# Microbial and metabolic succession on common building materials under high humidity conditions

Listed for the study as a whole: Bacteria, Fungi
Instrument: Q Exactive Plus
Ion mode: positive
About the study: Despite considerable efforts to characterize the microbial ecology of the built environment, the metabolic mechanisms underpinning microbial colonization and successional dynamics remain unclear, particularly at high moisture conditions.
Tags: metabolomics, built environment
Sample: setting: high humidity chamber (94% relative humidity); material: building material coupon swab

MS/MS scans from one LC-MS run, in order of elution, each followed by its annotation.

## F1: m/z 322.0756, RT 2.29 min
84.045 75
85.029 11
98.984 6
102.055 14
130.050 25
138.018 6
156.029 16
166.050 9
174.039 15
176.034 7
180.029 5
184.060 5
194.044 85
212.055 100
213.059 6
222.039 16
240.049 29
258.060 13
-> Likely formula C11H15NO10 ([M+H]+, ion C11H16NO10+). (p = 1.00).
Possible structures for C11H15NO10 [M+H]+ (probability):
- O=C(O)CCC(NC(=O)CC(O)(CC(=O)O)C(=O)O)C(=O)O (0.30)
- O=C(O)CCC(NC(=O)C(O)(CC(=O)O)CC(=O)O)C(=O)O (0.23)
- NC(CCC(=O)O)C(=O)OC(CC(=O)O)(CC(=O)O)C(=O)O (0.05)
- not listed (0.42)
Peaks:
- 258.060 C10H12NO7+
- 240.049 C10H10NO6+
- 222.039 C10H8NO5+
- 212.055 C9H10NO5+
- 194.044 C9H8NO4+
- 184.060 C8H10NO4+
- 180.029 C8H6NO4+
- 176.034 C9H6NO3+
- 174.039 C6H8NO5+
- 166.050 C8H8NO3+
- 156.029 C6H6NO4+
- 138.018 C6H4NO3+
- 130.050 C5H8NO3+
- 102.055 C4H8NO2+
- 85.029 C4H5O2+
- 84.045 C4H6NO+

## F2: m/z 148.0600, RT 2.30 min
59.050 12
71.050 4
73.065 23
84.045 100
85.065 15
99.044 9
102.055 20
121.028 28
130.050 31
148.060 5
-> C5H9NO4, seen as [M+H]+; assigned to glutamic acid, NC(CCC(=O)O)C(=O)O. (p = 0.91).
Possible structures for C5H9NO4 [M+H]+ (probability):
- glutamic acid, NC(CCC(=O)O)C(=O)O (0.91)
- not listed (0.09)
Peaks:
- 148.060 C5H10NO4+ (precursor)
- 130.050 C5H8NO3+
- 102.055 C4H8NO2+
- 84.045 C4H6NO+
- 73.065 C4H9O+
- 71.050 C4H7O+
- 59.050 C3H7O+

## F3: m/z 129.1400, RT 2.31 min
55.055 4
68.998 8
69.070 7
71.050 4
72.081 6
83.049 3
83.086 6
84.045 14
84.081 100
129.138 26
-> Likely formula C7H16N2 ([M+H]+, ion C7H17N2+). (p = 0.90).
Peaks:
- 129.138 C7H17N2+ (precursor)
- 84.081 C5H10N+
- 83.086 C6H11+
- 72.081 C4H10N+
- 69.070 C5H9+

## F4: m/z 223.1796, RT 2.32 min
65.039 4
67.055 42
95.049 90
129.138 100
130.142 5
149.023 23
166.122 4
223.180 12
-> Likely formula C13H22N2O ([M+H]+, ion C13H23N2O+). (p = 0.99).
Possible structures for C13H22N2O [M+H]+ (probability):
- Nigragillin, CC=CC=CC(=O)N1CC(C)N(C)CC1C (0.28)
- 1-(2,4,6-trimethylpiperazin-1-yl)hexa-2,4-dien-1-one, CC=CC=CC(=O)N1C(C)CN(C)CC1C (0.10)
- not listed (0.62)
Peaks:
- 223.180 C13H23N2O+ (precursor)
- 129.138 C7H17N2+
- 95.049 C6H7O+
- 67.055 C5H7+

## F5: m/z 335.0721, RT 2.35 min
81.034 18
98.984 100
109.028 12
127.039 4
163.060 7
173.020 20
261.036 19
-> Likely formula C9H19O11P ([M+H]+, ion C9H20O11P+). (p = 1.00).
Possible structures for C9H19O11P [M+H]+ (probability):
- Glycerylphosphoinositol, O=P(O)(OCC(O)CO)OC1C(O)C(O)C(O)C(O)C1O (0.39)
- O=P(O)(OCC(O)CO)OC1OC(CO)C(O)C(O)C1O (0.04)
- O=P(O)(OC(CO)CO)OC1C(O)C(O)C(O)C(O)C1O (in silico) (0.03)
- not listed (0.54)
Peaks:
- 261.036 C6H14O9P+
- 173.020 C3H10O6P+
- 163.060 C6H11O5+
- 127.039 C6H7O3+
- 109.028 C6H5O2+
- 98.984 H4O4P+
- 81.034 C5H5O+

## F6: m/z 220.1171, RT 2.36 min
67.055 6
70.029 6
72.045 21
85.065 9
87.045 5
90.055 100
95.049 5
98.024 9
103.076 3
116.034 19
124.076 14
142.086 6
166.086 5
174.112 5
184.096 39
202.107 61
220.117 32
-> [M+H]+ of pantothenic acid (C9H17NO5); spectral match. CC(C)(CO)C(O)C(=O)NCCC(=O)O.
Peaks:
- 220.117 C9H18NO5+ (precursor)
- 202.107 C9H16NO4+
- 184.096 C9H14NO3+
- 174.112 C8H16NO3+
- 142.086 C7H12NO2+
- 124.076 C7H10NO+
- 116.034 C4H6NO3+ from *C(=O)NCCC(=O)O
- 103.076 C5H11O2+ from *C(O)C(C)(C)CO
- 98.024 C4H4NO2+
- 95.049 C6H7O+
- 90.055 C3H8NO2+
- 85.065 C5H9O+
- 72.045 C3H6NO+
- 70.029 C3H4NO+
- 67.055 C5H7+

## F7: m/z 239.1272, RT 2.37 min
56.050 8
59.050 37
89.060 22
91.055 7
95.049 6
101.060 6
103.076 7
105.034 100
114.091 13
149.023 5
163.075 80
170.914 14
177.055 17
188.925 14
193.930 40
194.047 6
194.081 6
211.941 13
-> Likely formula C13H18O4 ([M+H]+, ion C13H19O4+). (p = 0.93).
Possible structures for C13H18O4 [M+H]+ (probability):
- 2-[2-(2-methoxyethoxy)ethoxy]-1-phenylethanone, COCCOCCOCC(=O)c1ccccc1 (0.14)
- 1-(2-hydroxypropoxy)propan-2-yl benzoate, CC(O)COCC(C)OC(=O)c1ccccc1 (0.09)
- not listed (0.77)
Peaks:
- 177.055 C10H9O3+
- 163.075 C10H11O2+
- 105.034 C7H5O+
- 103.076 C5H11O2+
- 101.060 C5H9O2+
- 95.049 C6H7O+
- 91.055 C7H7+
- 89.060 C4H9O2+
- 59.050 C3H7O+

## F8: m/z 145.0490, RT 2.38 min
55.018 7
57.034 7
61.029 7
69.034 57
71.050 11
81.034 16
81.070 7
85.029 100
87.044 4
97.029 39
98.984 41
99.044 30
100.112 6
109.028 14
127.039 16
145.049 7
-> Ion formula C6H9O4+; adduct and structure open. May be an in-source fragment. (p = 0.99).
Peaks:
- 145.049 C6H9O4+ (precursor)
- 127.039 C6H7O3+
- 109.028 C6H5O2+
- 99.044 C5H7O2+
- 97.029 C5H5O2+
- 85.029 C4H5O2+
- 81.034 C5H5O+
- 71.050 C4H7O+
- 69.034 C4H5O+
- 61.029 C2H5O2+
- 57.034 C3H5O+
- 55.018 C3H3O+

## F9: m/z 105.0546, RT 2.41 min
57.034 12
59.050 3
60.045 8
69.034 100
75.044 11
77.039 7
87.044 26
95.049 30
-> Likely formula C4H8O3 ([M+H]+, ion C4H9O3+). (p = 0.96).
Peaks:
- 87.044 C4H7O2+
- 75.044 C3H7O2+
- 69.034 C4H5O+
- 57.034 C3H5O+

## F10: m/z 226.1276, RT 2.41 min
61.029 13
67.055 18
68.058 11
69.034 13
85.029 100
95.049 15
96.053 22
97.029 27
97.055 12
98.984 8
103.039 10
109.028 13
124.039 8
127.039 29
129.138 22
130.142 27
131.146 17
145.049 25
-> Likely formula C8H16O6 ([M+NH4]+, ion C8H20NO6+). (p = 0.94).
Possible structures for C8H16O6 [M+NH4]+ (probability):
- Eleutheroside C, CCOC1OC(CO)C(O)C(O)C1O (0.27)
- not listed (0.73)
Peaks:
- 145.049 C6H9O4+
- 127.039 C6H7O3+
- 109.028 C6H5O2+
- 103.039 C4H7O3+
- 97.029 C5H5O2+
- 95.049 C6H7O+
- 85.029 C4H5O2+
- 69.034 C4H5O+
- 67.055 C5H7+
- 61.029 C2H5O2+

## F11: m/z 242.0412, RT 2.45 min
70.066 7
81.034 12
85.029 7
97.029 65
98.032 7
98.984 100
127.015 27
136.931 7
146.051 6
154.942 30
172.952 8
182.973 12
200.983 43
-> Ion formula C6H13NO7P+; adduct and structure open. (p = 0.92).
Peaks:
- 127.015 C2H8O4P+
- 98.984 H4O4P+
- 97.029 C5H5O2+
- 85.029 C4H5O2+
- 81.034 C5H5O+
- 70.066 C4H8N+

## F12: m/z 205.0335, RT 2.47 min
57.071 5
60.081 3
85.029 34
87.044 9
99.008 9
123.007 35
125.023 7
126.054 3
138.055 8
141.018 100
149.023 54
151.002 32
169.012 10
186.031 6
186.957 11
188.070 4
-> Likely formula C7H8O7 ([M+H]+, ion C7H9O7+). (p = 0.95).
Peaks:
- 169.012 C7H5O5+
- 141.018 C6H5O4+
- 125.023 C6H5O3+
- 99.008 C4H3O3+
- 87.044 C4H7O2+
- 85.029 C4H5O2+

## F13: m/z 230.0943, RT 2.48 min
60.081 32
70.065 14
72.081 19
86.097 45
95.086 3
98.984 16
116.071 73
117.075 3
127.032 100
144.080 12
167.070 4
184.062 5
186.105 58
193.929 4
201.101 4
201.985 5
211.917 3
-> Ion formula C9H16N3O2S+; adduct and structure open. (p = 1.00).
Peaks:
- 186.105 C8H16N3S+
- 127.032 C5H7N2S+
- 116.071 C5H10NO2+
- 86.097 C5H12N+
- 72.081 C4H10N+
- 70.065 C4H8N+
- 60.081 C3H10N+

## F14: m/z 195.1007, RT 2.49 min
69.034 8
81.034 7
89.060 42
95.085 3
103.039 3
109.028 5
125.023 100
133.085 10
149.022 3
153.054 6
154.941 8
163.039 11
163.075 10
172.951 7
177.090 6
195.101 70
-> Ion formula C11H15O3+; adduct and structure open. (p = 1.00).
Peaks:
- 195.101 C11H15O3+ (precursor)
- 177.090 C11H13O2+
- 163.075 C10H11O2+
- 153.054 C8H9O3+
- 125.023 C6H5O3+
- 109.028 C6H5O2+
- 81.034 C5H5O+
- 69.034 C4H5O+

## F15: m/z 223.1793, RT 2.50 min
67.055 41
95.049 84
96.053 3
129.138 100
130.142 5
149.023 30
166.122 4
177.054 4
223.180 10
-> Likely formula C13H22N2O ([M+H]+, ion C13H23N2O+). (p = 0.99).
Possible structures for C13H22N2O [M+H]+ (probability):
- Nigragillin, CC=CC=CC(=O)N1CC(C)N(C)CC1C (0.28)
- 1-(2,4,6-trimethylpiperazin-1-yl)hexa-2,4-dien-1-one, CC=CC=CC(=O)N1C(C)CN(C)CC1C (0.10)
- not listed (0.62)
Peaks:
- 223.180 C13H23N2O+ (precursor)
- 166.122 C10H16NO+
- 129.138 C7H17N2+
- 95.049 C6H7O+
- 67.055 C5H7+

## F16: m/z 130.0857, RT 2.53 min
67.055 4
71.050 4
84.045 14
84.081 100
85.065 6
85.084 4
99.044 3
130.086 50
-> Ion formula C6H12NO2+; adduct and structure open. (p = 1.00).
Peaks:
- 130.086 C6H12NO2+ (precursor)
- 85.065 C5H9O+
- 84.081 C5H10N+
- 84.045 C4H6NO+

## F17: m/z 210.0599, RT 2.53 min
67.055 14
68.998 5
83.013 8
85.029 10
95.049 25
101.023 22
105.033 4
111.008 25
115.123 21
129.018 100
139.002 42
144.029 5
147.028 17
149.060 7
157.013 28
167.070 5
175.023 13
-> Likely formula C6H8O7 ([M+NH4]+, ion C6H12NO7+). (p = 0.97).
Possible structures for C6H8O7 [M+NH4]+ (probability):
- 4,5-dehydro-glucuronic acid, O=C(O)C1=C(O)C(O)C(O)C(O)O1 (0.08)
- Citric acid, O=C(O)CC(O)(CC(=O)O)C(=O)O (0.07)
- 5-dehydro-4-deoxy-glucaric acid, O=C(O)C(=O)CC(O)C(O)C(=O)O (0.06)
- Isocitric acid, O=C(O)CC(C(=O)O)C(O)C(=O)O (0.06)
- Glucaro-1,4-lactone, O=C1OC(C(O)C(=O)O)C(O)C1O (0.03)
- not listed (0.70)
Peaks:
- 175.023 C6H7O6+
- 157.013 C6H5O5+
- 147.028 C5H7O5+
- 129.018 C5H5O4+
- 111.008 C5H3O3+
- 101.023 C4H5O3+
- 85.029 C4H5O2+
- 83.013 C4H3O2+
- 68.998 C3HO2+
- 67.055 C5H7+

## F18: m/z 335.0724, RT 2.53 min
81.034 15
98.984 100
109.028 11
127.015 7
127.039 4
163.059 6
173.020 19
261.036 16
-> Likely formula C9H19O11P ([M+H]+, ion C9H20O11P+). (p = 1.00).
Possible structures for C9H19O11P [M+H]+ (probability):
- Glycerylphosphoinositol, O=P(O)(OCC(O)CO)OC1C(O)C(O)C(O)C(O)C1O (0.39)
- O=P(O)(OCC(O)CO)OC1OC(CO)C(O)C(O)C1O (0.04)
- O=P(O)(OC(CO)CO)OC1C(O)C(O)C(O)C(O)C1O (in silico) (0.03)
- not listed (0.54)
Peaks:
- 261.036 C6H14O9P+
- 173.020 C3H10O6P+
- 163.059 C6H11O5+
- 127.015 C2H8O4P+
- 109.028 C6H5O2+
- 98.984 H4O4P+
- 81.034 C5H5O+

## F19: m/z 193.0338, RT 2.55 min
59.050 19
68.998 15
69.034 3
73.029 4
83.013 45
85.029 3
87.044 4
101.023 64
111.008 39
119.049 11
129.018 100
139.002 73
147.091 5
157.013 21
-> Likely formula C6H8O7 ([M+H]+, ion C6H9O7+). (p = 1.00).
Possible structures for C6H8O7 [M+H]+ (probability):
- Citric acid, O=C(O)CC(O)(CC(=O)O)C(=O)O (0.44)
- 2,3,4,5-tetrahydroxy-6-oxohex-2-enoic acid, O=CC(O)C(O)C(O)=C(O)C(=O)O (0.17)
- 2-[(3R)-3,5,5-trihydroxy-2-oxooxolan-3-yl]acetic acid, O=C(O)CC1(O)CC(O)(O)OC1=O (0.05)
- 3,5,6-trihydroxy-4-oxooxane-2-carboxylic acid, O=C1C(O)C(O)OC(C(=O)O)C1O (0.05)
- not listed (0.29)
Peaks:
- 157.013 C6H5O5+
- 129.018 C5H5O4+
- 111.008 C5H3O3+
- 101.023 C4H5O3+
- 83.013 C4H3O2+
- 73.029 C3H5O2+
- 68.998 C3HO2+
- 59.050 C3H7O+

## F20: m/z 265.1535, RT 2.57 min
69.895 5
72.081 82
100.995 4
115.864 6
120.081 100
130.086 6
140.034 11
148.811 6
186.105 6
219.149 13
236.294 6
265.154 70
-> Likely formula C14H20N2O3 ([M+H]+, ion C14H21N2O3+). (p = 0.95).
Possible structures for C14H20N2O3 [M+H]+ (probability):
- Valylphenylalanine, CC(C)C(N)C(=O)NC(Cc1ccccc1)C(=O)O (0.20)
- Phenylalanylvaline, CC(C)C(NC(=O)C(N)Cc1ccccc1)C(=O)O (0.08)
- not listed (0.72)
Peaks:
- 265.154 C14H21N2O3+ (precursor)
- 219.149 C13H19N2O+
- 140.034 C6H6NO3+
- 130.086 C6H12NO2+
- 120.081 C8H10N+
- 72.081 C4H10N+

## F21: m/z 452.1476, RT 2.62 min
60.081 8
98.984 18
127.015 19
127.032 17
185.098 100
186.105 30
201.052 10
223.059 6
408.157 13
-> No confident match or formula.

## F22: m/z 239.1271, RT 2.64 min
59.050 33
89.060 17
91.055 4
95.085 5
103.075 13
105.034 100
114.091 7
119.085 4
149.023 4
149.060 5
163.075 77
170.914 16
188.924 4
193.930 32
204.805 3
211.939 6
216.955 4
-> Likely formula C13H18O4 ([M+H]+, ion C13H19O4+). (p = 0.96).
Possible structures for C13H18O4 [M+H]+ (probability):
- 2-[2-(2-methoxyethoxy)ethoxy]-1-phenylethanone, COCCOCCOCC(=O)c1ccccc1 (0.14)
- 1-(2-hydroxypropoxy)propan-2-yl benzoate, CC(O)COCC(C)OC(=O)c1ccccc1 (0.09)
- not listed (0.77)
Peaks:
- 163.075 C10H11O2+
- 149.060 C9H9O2+
- 105.034 C7H5O+
- 103.075 C5H11O2+
- 95.085 C7H11+
- 91.055 C7H7+
- 89.060 C4H9O2+
- 59.050 C3H7O+

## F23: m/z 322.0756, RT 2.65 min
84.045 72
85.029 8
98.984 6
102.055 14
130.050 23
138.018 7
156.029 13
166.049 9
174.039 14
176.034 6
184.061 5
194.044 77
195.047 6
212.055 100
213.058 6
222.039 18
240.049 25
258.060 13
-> Likely formula C11H15NO10 ([M+H]+, ion C11H16NO10+). (p = 1.00).
Possible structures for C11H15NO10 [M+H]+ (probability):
- O=C(O)CCC(NC(=O)CC(O)(CC(=O)O)C(=O)O)C(=O)O (0.30)
- O=C(O)CCC(NC(=O)C(O)(CC(=O)O)CC(=O)O)C(=O)O (0.23)
- NC(CCC(=O)O)C(=O)OC(CC(=O)O)(CC(=O)O)C(=O)O (0.05)
- not listed (0.42)
Peaks:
- 258.060 C10H12NO7+
- 240.049 C10H10NO6+
- 222.039 C10H8NO5+
- 212.055 C9H10NO5+
- 194.044 C9H8NO4+
- 184.061 C8H10NO4+
- 176.034 C9H6NO3+
- 174.039 C6H8NO5+
- 166.049 C8H8NO3+
- 156.029 C6H6NO4+
- 138.018 C6H4NO3+
- 130.050 C5H8NO3+
- 102.055 C4H8NO2+
- 85.029 C4H5O2+
- 84.045 C4H6NO+

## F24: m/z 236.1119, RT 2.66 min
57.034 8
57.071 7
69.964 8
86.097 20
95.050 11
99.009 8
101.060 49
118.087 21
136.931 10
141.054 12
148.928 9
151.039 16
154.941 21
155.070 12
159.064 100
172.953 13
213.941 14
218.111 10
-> Ion formula C9H18NO6+; adduct and structure open. (p = 0.97).
Peaks:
- 159.064 C7H11O4+
- 155.070 C8H11O3+
- 151.039 C8H7O3+
- 141.054 C7H9O3+
- 101.060 C5H9O2+
- 95.050 C6H7O+
- 57.071 C4H9+
- 57.034 C3H5O+

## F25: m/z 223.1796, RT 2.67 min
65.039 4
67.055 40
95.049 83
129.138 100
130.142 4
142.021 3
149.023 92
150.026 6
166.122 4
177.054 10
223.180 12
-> Likely formula C13H22N2O ([M+H]+, ion C13H23N2O+). (p = 0.99).
Possible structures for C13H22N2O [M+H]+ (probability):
- Nigragillin, CC=CC=CC(=O)N1CC(C)N(C)CC1C (0.28)
- 1-(2,4,6-trimethylpiperazin-1-yl)hexa-2,4-dien-1-one, CC=CC=CC(=O)N1C(C)CN(C)CC1C (0.10)
- not listed (0.62)
Peaks:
- 223.180 C13H23N2O+ (precursor)
- 129.138 C7H17N2+
- 95.049 C6H7O+
- 67.055 C5H7+

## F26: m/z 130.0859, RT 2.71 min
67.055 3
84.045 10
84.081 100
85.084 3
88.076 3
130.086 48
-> Ion formula C6H12NO2+; adduct and structure open. May be an in-source fragment. (p = 1.00).
Peaks:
- 130.086 C6H12NO2+ (precursor)
- 84.081 C5H10N+
- 84.045 C4H6NO+

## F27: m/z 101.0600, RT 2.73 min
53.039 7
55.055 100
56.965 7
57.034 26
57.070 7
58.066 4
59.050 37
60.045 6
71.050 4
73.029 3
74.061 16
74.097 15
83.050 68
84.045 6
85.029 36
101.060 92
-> Likely formula C5H8O2 ([M+H]+, ion C5H9O2+). (p = 0.97).
Possible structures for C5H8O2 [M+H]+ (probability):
- Acetylacetone, CC(=O)CC(C)=O (0.35)
- 4-Oxopentanal, CC(=O)CCC=O (0.10)
- Glutaraldehyde, O=CCCCC=O (0.09)
- not listed (0.46)
Peaks:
- 101.060 C5H9O2+ (precursor)
- 85.029 C4H5O2+
- 83.050 C5H7O+
- 59.050 C3H7O+
- 57.070 C4H9+
- 57.034 C3H5O+
- 55.055 C4H7+
- 53.039 C4H5+

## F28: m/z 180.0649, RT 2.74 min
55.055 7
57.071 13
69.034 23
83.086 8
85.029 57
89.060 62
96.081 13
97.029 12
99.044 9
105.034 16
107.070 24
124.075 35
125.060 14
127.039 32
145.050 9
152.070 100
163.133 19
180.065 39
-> Ion formula C9H10NO3+; adduct and structure open. (p = 0.93).
Peaks:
- 180.065 C9H10NO3+ (precursor)
- 152.070 C8H10NO2+
- 127.039 C6H7O3+
- 125.060 C7H9O2+
- 124.075 C7H10NO+
- 105.034 C7H5O+
- 99.044 C5H7O2+
- 97.029 C5H5O2+
- 96.081 C6H10N+
- 85.029 C4H5O2+
- 69.034 C4H5O+
- 55.055 C4H7+

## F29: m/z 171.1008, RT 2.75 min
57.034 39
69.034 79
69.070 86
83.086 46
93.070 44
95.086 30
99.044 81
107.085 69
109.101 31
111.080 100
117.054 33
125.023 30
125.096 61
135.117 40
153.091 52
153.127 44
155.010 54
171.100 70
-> Ion formula C9H15O3+; adduct and structure open. (p = 1.00).
Peaks:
- 171.100 C9H15O3+ (precursor)
- 153.091 C9H13O2+
- 125.096 C8H13O+
- 117.054 C5H9O3+
- 111.080 C7H11O+
- 109.101 C8H13+
- 107.085 C8H11+
- 99.044 C5H7O2+
- 95.086 C7H11+
- 93.070 C7H9+
- 83.086 C6H11+
- 69.070 C5H9+
- 69.034 C4H5O+
- 57.034 C3H5O+
